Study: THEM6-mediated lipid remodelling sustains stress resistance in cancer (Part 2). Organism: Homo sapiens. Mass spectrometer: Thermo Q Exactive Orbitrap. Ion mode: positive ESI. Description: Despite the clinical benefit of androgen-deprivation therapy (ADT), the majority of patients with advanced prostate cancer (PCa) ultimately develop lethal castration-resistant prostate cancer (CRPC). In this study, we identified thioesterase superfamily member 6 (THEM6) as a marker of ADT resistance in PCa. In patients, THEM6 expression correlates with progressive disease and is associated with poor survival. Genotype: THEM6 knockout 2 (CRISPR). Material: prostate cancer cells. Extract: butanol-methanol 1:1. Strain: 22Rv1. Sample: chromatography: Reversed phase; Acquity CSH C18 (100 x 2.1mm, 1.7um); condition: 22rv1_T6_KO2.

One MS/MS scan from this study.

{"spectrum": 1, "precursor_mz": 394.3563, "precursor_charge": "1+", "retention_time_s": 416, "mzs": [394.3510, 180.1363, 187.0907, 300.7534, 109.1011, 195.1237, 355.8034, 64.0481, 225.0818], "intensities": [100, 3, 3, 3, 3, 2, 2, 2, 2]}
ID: Not annotated.
